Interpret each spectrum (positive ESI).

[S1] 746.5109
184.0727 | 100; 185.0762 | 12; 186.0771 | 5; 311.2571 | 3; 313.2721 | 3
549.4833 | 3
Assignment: The ion is C41H74NNaO7P+. Likely class: Glycerophospholipids. Another ion of the same compound would help confirm this. Confidence 0.93.

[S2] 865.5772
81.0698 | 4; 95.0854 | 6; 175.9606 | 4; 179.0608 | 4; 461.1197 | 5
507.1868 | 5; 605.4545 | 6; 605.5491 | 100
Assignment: [M+H]+ of PI 36:1, C45H85O13P. Confidence 0.94.
Peak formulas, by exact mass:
  605.5491 = C39H73O4+
  605.4545 = C33H66O7P+
  95.0854 = C7H11+

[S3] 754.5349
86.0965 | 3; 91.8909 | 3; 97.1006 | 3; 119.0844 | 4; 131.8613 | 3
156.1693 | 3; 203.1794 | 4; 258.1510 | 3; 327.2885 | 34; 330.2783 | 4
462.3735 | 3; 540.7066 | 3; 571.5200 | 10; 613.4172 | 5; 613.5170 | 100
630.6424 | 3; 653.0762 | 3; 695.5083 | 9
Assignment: [M+H]+ of PE 37:4, C42H76NO8P (rule-based lipid annotation). Only the total of carbons and double bonds is known.
Peak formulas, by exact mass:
  613.5170 = C40H69O4+
  571.5200 = C35H72O3P+
  330.2783 = C22H36NO+
  327.2885 = C20H39O3+
  119.0844 = C9H11+

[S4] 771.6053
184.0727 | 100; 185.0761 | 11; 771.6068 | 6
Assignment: No confident match or formula.

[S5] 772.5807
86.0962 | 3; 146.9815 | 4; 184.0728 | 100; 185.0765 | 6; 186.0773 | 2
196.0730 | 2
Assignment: Ion C43H83NO8P+, likely [M+H]+ of C43H82NO8P; structure open. Likely class: Glycerophospholipids. Confidence 0.97.
Peak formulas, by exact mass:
  184.0728 = C5H15NO4P+

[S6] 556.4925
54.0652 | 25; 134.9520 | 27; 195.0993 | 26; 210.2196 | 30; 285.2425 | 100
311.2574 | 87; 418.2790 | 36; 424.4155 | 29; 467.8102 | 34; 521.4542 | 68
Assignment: The ion is C33H66NO5+. Confidence 0.99.
Peak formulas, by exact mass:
  521.4542 = C33H61O4+ (loss of H2O + NH3)
  424.4155 = C27H54NO2+
  311.2574 = C19H35O3+
  285.2425 = C17H33O3+

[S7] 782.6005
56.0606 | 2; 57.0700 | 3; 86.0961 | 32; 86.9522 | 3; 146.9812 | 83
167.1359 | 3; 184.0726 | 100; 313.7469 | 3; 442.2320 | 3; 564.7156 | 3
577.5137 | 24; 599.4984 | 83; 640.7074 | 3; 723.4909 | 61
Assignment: Unknown.

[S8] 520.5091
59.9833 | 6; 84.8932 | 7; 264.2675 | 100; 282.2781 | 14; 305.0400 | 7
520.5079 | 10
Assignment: The ion is C34H66NO2+. Likely class: Sphingolipids. Confidence 1.00.
Peak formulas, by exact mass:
  520.5079 = precursor
  282.2781 = C18H36NO+
  264.2675 = C18H34N+

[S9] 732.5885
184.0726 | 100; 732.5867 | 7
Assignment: Ion C41H83NO7P+, likely [M+H]+ of C41H82NO7P; structure open. Likely class: Glycerophospholipids. Confidence 0.99.
Peak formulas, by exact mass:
  732.5867 = precursor
  184.0726 = C5H15NO4P+

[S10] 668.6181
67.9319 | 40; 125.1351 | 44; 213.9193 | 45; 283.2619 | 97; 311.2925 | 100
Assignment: The ion is C41H82NO5+. Confidence 0.96.
Peak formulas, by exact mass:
  311.2925 = C20H39O2+
  283.2619 = C18H35O2+

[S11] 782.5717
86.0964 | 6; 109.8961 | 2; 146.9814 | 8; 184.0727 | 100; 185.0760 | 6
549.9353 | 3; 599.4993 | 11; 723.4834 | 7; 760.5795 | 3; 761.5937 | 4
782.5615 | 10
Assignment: The ion is C42H82NNaO8P+. Likely class: Glycerophospholipids. Confidence 0.97.
Peak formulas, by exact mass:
  782.5615 = precursor
  146.9814 = C2H5NaO4P+
  86.0964 = C5H12N+

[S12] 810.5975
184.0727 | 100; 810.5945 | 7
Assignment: Ion C46H85NO8P+, likely [M+H]+ of C46H84NO8P; structure open. Likely class: Glycerophospholipids. Confidence 0.95.
Peak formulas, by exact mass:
  810.5945 = precursor
  184.0727 = C5H15NO4P+

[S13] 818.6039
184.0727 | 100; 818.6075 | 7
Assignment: Lipid: PC O-40:7 (C48H84NO7P, [M+H]+).
Peak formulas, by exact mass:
  818.6075 = precursor
  184.0727 = C5H15NO4P+

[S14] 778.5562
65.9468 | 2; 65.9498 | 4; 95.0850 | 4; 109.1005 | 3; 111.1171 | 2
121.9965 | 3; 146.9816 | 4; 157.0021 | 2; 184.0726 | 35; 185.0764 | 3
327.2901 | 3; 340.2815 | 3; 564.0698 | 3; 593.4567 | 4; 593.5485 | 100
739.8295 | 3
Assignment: [M+H]+ of PS 35:0, C41H80NO10P. Confidence 0.96.
Peak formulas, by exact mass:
  593.5485 = C38H73O4+
  184.0726 = C5H15NO4P+

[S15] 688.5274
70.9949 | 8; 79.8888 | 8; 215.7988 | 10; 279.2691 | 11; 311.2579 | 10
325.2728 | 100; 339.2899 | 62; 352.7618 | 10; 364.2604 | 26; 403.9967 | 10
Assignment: The ion is C38H75NO7P+. Likely class: Glycerophospholipids. Confidence 1.00.
Peak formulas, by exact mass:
  364.2604 = C18H39NO4P+
  339.2899 = C24H37N+•
  325.2728 = C20H37O3+
  311.2579 = C19H35O3+

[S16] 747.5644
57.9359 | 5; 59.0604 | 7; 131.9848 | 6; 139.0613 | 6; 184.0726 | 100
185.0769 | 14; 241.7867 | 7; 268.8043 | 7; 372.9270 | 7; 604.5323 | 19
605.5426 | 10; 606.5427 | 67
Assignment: The ion is C40H80N2O8P+. Another ion of the same compound would help confirm this. Confidence 0.92.
Peak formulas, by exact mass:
  606.5427 = C38H72NO4+
  184.0726 = C5H15NO4P+
  131.9848 = C3H3NO3P+
  59.0604 = C2H7N2+

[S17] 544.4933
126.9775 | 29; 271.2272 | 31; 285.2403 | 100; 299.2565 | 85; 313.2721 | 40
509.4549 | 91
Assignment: diacylglycerol; DG 29:0; C32H62O5; [M+NH4]+.
Peak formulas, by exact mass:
  509.4549 = C32H61O4+ (loss of H2O + NH3)
  313.2721 = C19H37O3+
  299.2565 = C18H35O3+
  285.2403 = C17H33O3+

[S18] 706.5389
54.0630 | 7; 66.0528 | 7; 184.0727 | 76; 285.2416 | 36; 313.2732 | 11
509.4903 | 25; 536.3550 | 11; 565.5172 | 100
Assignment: The ion is C38H77NO8P+. Likely class: Glycerophospholipids. Confidence 0.98.
Peak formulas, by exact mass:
  565.5172 = C36H69O4+
  509.4903 = C33H65O3+
  313.2732 = C19H37O3+
  285.2416 = C17H33O3+
  184.0727 = C5H15NO4P+

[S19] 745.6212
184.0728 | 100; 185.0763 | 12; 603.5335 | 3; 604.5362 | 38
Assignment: Level 3: SM 37:1;O2 | C42H85N2O6P | [M+H]+.
Peak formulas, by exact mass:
  184.0728 = C5H15NO4P+

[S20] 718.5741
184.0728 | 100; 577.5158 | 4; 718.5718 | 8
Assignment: [M+H]+ of PC O-32:1, C40H80NO7P. Confidence 0.95.
Peak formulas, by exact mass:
  718.5718 = precursor
  184.0728 = C5H15NO4P+

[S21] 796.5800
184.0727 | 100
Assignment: Ion C45H83NO8P+, likely [M+H]+ of C45H82NO8P; structure open. Likely class: Glycerophospholipids. Confidence 1.00.
Peak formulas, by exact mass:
  184.0727 = C5H15NO4P+

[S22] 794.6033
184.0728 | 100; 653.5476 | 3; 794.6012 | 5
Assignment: Ion C46H85NO7P+, likely [M+H]+ of C46H84NO7P; structure open. Likely class: Glycerophospholipids. Confidence 0.99.
Peak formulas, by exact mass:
  794.6012 = precursor
  184.0728 = C5H15NO4P+

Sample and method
Sample origin: Homo sapiens
Instrument: Thermo Q Exactive Orbitrap
Strain: CWR22res
Genotype: THEM6 overexpression
Extract: butanol-methanol 1:1
Material: prostate cancer cells
This injection: condition: CWR22res_T6_OE; chromatography: Reversed phase; Acquity CSH C18 (100 x 2.1mm, 1.7um)
Title: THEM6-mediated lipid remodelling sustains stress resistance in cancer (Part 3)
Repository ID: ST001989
